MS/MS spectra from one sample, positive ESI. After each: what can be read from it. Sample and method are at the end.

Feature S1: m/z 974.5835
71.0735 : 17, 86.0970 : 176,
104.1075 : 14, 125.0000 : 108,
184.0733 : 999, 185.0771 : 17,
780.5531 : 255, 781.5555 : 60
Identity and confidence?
No confident match or formula. Retention 680 s.

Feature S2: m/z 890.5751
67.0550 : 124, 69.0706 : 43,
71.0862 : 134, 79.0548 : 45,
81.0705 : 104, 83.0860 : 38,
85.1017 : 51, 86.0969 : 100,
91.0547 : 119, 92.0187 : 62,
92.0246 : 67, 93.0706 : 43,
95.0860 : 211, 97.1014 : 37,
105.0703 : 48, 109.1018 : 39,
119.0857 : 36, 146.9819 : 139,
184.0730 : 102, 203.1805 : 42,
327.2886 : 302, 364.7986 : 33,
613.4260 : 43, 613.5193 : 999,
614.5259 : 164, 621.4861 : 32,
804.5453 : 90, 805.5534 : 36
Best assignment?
Lipid PI 37:4 (C46H81O13P, [M+NH4]+); chains and positions are not fixed. Retention 737 s.
Annotated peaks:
67.0550: C5H7+
69.0706: C5H9+
71.0862: C5H11+
79.0548: C6H7+
81.0705: C6H9+
85.1017: C6H13+
91.0547: C7H7+
93.0706: C7H9+
95.0860: C7H11+
105.0703: C8H9+
184.0730: C5H15NO4P+
203.1805: C15H23+
613.4260: C34H62O7P+
613.5193: C40H69O4+

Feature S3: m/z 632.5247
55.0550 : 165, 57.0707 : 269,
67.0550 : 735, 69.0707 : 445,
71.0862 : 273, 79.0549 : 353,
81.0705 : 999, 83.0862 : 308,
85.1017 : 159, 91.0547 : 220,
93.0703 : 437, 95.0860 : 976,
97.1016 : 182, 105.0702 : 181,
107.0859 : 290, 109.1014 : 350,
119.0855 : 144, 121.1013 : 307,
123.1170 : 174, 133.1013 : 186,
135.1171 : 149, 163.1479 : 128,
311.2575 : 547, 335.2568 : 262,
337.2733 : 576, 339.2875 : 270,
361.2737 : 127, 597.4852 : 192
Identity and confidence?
Best ion formula, uncertain: C39H70NO5+. Retention 880 s.
Annotated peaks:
55.0550: C4H7+
57.0707: C4H9+
67.0550: C5H7+
69.0707: C5H9+
71.0862: C5H11+
79.0549: C6H7+
81.0705: C6H9+
83.0862: C6H11+
85.1017: C6H13+
91.0547: C7H7+
93.0703: C7H9+
95.0860: C7H11+
97.1016: C7H13+
105.0702: C8H9+
107.0859: C8H11+
109.1014: C8H13+
119.0855: C9H11+
121.1013: C9H13+
123.1170: C9H15+
133.1013: C10H13+
135.1171: C10H15+
163.1479: C12H19+

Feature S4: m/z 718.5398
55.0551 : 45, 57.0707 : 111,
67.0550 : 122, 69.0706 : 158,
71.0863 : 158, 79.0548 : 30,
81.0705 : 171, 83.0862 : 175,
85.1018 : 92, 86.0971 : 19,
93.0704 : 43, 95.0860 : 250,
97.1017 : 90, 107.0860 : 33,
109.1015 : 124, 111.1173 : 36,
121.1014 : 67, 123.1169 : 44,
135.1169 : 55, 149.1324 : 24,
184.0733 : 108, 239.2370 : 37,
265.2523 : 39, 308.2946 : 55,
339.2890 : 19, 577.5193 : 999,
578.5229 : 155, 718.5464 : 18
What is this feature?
Composition C39H77NO8P+; not identified further. Class: Glycerophospholipids. Retention 893 s.
Annotated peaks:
55.0551: C4H7+
57.0707: C4H9+
67.0550: C5H7+
69.0706: C5H9+
71.0863: C5H11+
81.0705: C6H9+
83.0862: C6H11+
85.1018: C6H13+
93.0704: C7H9+
95.0860: C7H11+
97.1017: C7H13+
109.1015: C8H13+
121.1014: C9H13+
123.1169: C9H15+
135.1169: C10H15+
184.0733: C5H15NO4P+
577.5193: C37H69O4+
718.5464: precursor

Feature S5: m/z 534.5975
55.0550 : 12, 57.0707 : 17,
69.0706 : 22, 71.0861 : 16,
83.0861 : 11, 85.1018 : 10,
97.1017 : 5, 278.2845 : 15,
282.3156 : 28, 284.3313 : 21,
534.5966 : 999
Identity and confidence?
Level 4: C37H76N+. Retention 904 s.
Annotated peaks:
55.0550: C4H7+
57.0707: C4H9+
69.0706: C5H9+
71.0861: C5H11+
83.0861: C6H11+
85.1018: C6H13+
97.1017: C7H13+
282.3156: C19H40N+
284.3313: C19H42N+
534.5966: precursor

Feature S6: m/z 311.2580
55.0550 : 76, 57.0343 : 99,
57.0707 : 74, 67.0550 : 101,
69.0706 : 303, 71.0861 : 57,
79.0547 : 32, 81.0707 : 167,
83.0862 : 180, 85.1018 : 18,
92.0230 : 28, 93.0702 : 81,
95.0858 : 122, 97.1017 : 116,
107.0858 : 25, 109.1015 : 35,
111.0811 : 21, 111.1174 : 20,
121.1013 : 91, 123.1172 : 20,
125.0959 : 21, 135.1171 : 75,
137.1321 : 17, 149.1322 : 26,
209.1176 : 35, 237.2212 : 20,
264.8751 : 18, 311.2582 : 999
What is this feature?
Composition C19H35O3+; not identified further. Class: Glycerolipids. Retention 926 s.
Annotated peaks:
55.0550: C4H7+
57.0343: C3H5O+
57.0707: C4H9+
67.0550: C5H7+
69.0706: C5H9+
71.0861: C5H11+
79.0547: C6H7+
81.0707: C6H9+
83.0862: C6H11+
85.1018: C6H13+
93.0702: C7H9+
95.0858: C7H11+
97.1017: C7H13+
107.0858: C8H11+
109.1015: C8H13+
111.0811: C7H11O+
111.1174: C8H15+
121.1013: C9H13+
123.1172: C9H15+
125.0959: C8H13O+
135.1171: C10H15+
137.1321: C10H17+
149.1322: C11H17+
237.2212: C16H29O+ (C3H6O2 lost)
311.2582: precursor

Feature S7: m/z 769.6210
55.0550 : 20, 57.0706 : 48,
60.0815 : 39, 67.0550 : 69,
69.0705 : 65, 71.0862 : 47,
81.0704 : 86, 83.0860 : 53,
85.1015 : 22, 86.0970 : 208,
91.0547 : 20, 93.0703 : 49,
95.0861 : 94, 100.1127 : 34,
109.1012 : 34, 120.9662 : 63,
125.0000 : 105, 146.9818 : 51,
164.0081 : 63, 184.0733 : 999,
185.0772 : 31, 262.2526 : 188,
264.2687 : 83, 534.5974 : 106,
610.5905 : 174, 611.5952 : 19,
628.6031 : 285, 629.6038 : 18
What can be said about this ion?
Composition C44H86N2O6P+; not identified further. Class: Organic phosphoric acids and derivatives. Retention 933 s.
Annotated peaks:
57.0706: C4H9+
67.0550: C5H7+
69.0705: C5H9+
71.0862: C5H11+
81.0704: C6H9+
83.0860: C6H11+
86.0970: C5H12N+
93.0703: C7H9+
95.0861: C7H11+
125.0000: C2H6O4P+
184.0733: C5H15NO4P+
264.2687: C18H34N+
534.5974: C37H76N+
628.6031: C42H78NO2+

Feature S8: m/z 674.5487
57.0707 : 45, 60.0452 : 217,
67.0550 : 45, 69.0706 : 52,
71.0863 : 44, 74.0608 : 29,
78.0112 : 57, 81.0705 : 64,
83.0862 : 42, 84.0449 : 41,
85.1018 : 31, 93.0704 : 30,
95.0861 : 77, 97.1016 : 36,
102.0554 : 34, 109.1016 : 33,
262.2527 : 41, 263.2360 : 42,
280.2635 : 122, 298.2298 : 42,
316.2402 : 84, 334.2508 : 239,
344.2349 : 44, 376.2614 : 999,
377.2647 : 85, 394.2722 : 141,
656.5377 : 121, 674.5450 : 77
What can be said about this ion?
Level 4: C38H76NO6P | [M+H]+. Retention 949 s.
Annotated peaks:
57.0707: C4H9+
60.0452: C2H6NO+
67.0550: C5H7+
69.0706: C5H9+
71.0863: C5H11+
81.0705: C6H9+
83.0862: C6H11+
84.0449: C4H6NO+
95.0861: C7H11+
280.2635: C18H34NO+
334.2508: C17H37NO3P+
376.2614: C19H39NO4P+
394.2722: C19H41NO5P+
674.5450: precursor

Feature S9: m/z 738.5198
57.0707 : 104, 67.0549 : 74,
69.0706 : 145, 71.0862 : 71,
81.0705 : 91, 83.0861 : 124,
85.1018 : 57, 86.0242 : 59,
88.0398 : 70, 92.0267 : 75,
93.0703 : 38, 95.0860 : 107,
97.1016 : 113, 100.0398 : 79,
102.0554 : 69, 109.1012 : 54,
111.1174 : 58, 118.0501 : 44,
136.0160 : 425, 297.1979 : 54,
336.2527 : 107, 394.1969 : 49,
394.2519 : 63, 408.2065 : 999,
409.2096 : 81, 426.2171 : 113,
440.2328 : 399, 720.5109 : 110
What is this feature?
Ion C40H65FN9O3+; neutral C40H64FN9O3, RDBE 13; structure open. Retention 963 s.
Annotated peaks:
57.0707: C4H9+
67.0549: C5H7+
69.0706: C5H9+
71.0862: C5H11+
81.0705: C6H9+
83.0861: C6H11+
85.1018: C6H13+
86.0242: C3H4NO2+
88.0398: C3H6NO2+
95.0860: C7H11+
97.1016: C7H13+
100.0398: C4H6NO2+
102.0554: C4H8NO2+
109.1012: C8H13+
111.1174: C8H15+
118.0501: C4H8NO3+
394.1969: C28H25FN+
394.2519: C21H33FN3O3+
408.2065: C20H23FN9+
426.2171: C20H25FN9O+
440.2328: C21H27FN9O+
720.5109: C40H63FN9O2+ (H2O lost)

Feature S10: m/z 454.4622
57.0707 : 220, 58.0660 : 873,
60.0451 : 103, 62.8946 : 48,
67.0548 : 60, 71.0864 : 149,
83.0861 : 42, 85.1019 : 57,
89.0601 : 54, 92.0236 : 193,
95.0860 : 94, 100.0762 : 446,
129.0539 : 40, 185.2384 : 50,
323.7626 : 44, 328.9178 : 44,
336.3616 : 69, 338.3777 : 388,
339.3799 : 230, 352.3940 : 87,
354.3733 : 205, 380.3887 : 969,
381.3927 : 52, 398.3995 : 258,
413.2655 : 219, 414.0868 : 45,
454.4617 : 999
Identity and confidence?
Composition C29H60NO2+; not identified further. Retention 974 s.
Annotated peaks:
57.0707: C4H9+
58.0660: C3H8N+
60.0451: C2H6NO+
67.0548: C5H7+
71.0864: C5H11+
83.0861: C6H11+
85.1019: C6H13+
95.0860: C7H11+
100.0762: C5H10NO+
352.3940: C24H50N+
354.3733: C23H48NO+
380.3887: C25H50NO+ (C4H10O lost)
398.3995: C25H52NO2+ (C4H8 lost)
454.4617: precursor

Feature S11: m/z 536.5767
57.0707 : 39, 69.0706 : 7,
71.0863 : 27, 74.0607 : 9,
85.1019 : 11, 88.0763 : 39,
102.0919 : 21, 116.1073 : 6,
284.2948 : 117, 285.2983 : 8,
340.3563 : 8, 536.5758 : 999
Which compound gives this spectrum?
Ion C36H74NO+, likely [M+H]+ of C36H73NO; structure open. Retention 1020 s.
Chance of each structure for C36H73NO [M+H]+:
N-octadecyloctadecanamide, CCCCCCCCCCCCCCCCCCNC(=O)CCCCCCCCCCCCCCCCC: 0.43
CCCCCCCCCCCCCCCCCCNC(=O)CCCCCCCCCCCCCCC(C)C (in silico): 0.06
none of these: 0.51
Annotated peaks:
57.0707: C4H9+
69.0706: C5H9+
71.0863: C5H11+
74.0607: C3H8NO+
85.1019: C6H13+
88.0763: C4H10NO+
102.0919: C5H12NO+
116.1073: C6H14NO+
284.2948: C18H38NO+
536.5758: precursor

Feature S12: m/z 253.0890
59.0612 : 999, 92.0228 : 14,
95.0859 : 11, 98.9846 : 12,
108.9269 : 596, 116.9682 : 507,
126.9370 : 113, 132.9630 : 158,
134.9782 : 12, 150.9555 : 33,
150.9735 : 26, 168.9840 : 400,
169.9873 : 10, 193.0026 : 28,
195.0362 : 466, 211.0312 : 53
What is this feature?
Unassigned. Retention 1023 s.

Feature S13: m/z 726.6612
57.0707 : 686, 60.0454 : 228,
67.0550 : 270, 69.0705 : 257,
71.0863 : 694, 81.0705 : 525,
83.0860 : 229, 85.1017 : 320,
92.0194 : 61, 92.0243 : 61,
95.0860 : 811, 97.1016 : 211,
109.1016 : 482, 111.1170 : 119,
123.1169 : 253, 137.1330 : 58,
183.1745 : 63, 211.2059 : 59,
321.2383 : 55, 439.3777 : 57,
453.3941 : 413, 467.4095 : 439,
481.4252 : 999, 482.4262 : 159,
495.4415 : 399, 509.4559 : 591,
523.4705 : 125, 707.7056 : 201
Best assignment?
Composition C44H88NO6+; not identified further. Class: Glycerolipids. Retention 1060 s.
Annotated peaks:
57.0707: C4H9+
67.0550: C5H7+
69.0705: C5H9+
71.0863: C5H11+
81.0705: C6H9+
83.0860: C6H11+
85.1017: C6H13+
95.0860: C7H11+
97.1016: C7H13+
109.1016: C8H13+
111.1170: C8H15+
123.1169: C9H15+
137.1330: C10H17+
183.1745: C12H23O+
211.2059: C14H27O+
453.3941: C28H53O4+
481.4252: C30H57O4+
495.4415: C31H59O4+

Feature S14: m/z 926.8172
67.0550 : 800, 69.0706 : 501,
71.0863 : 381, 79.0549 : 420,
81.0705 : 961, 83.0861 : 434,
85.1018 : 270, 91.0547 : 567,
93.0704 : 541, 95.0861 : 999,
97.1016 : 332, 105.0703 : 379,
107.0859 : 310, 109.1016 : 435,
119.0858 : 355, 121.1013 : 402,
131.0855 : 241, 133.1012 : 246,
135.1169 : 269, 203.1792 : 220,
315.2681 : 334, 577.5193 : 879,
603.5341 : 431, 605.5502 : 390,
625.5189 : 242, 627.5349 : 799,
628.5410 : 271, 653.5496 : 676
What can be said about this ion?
Composition C57H109NNaO6+; not identified further. Another ion of the same compound would help confirm this. Retention 1125 s.
Annotated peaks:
67.0550: C5H7+
69.0706: C5H9+
71.0863: C5H11+
79.0549: C6H7+
81.0705: C6H9+
83.0861: C6H11+
85.1018: C6H13+
91.0547: C7H7+
93.0704: C7H9+
95.0861: C7H11+
97.1016: C7H13+
105.0703: C8H9+
107.0859: C8H11+
109.1016: C8H13+
119.0858: C9H11+
121.1013: C9H13+
131.0855: C10H11+
133.1012: C10H13+
135.1169: C10H15+
203.1792: C15H23+
603.5341: C37H72NaO4+
605.5502: C37H74NaO4+
625.5189: C39H70NaO4+
627.5349: C39H72NaO4+
653.5496: C41H74NaO4+

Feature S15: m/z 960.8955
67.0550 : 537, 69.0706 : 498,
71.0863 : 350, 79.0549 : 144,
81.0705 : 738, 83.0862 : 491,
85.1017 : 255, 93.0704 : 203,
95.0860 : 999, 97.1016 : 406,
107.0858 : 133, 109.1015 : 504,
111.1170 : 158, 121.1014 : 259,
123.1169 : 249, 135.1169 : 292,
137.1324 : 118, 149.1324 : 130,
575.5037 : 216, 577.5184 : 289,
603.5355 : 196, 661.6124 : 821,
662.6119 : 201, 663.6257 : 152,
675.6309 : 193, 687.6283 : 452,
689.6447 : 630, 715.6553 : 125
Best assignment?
Composition C61H118NO6+; not identified further. Class: Glycerolipids. Retention 1183 s.
Annotated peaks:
67.0550: C5H7+
69.0706: C5H9+
71.0863: C5H11+
79.0549: C6H7+
81.0705: C6H9+
83.0862: C6H11+
85.1017: C6H13+
93.0704: C7H9+
95.0860: C7H11+
97.1016: C7H13+
107.0858: C8H11+
109.1015: C8H13+
111.1170: C8H15+
121.1014: C9H13+
123.1169: C9H15+
135.1169: C10H15+
137.1324: C10H17+
149.1324: C11H17+
575.5037: C37H67O4+
603.5355: C39H71O4+
662.6119: C42H80NO4+
675.6309: C44H83O4+
689.6447: C45H85O4+

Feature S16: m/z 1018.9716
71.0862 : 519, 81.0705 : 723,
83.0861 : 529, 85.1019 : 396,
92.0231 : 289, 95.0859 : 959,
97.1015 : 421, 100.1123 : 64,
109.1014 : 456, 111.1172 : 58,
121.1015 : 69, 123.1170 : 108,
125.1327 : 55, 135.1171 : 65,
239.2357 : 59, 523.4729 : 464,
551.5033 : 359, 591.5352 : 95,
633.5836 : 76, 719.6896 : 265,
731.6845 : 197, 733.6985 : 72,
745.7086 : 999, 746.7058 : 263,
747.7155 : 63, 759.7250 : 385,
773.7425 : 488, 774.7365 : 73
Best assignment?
Composition C65H128NO6+; not identified further. Class: Glycerolipids. Retention 1226 s.
Annotated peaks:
71.0862: C5H11+
81.0705: C6H9+
83.0861: C6H11+
85.1019: C6H13+
95.0859: C7H11+
97.1015: C7H13+
109.1014: C8H13+
111.1172: C8H15+
121.1015: C9H13+
123.1170: C9H15+
125.1327: C9H17+
135.1171: C10H15+
591.5352: C38H71O4+
633.5836: C41H77O4+
745.7086: C49H93O4+
746.7058: C48H92NO4+
759.7250: C50H95O4+
773.7425: C51H97O4+
774.7365: C50H96NO4+

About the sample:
Organism or sample type: Homo sapiens
Mass spectrometer: Q-Exactive MS
Study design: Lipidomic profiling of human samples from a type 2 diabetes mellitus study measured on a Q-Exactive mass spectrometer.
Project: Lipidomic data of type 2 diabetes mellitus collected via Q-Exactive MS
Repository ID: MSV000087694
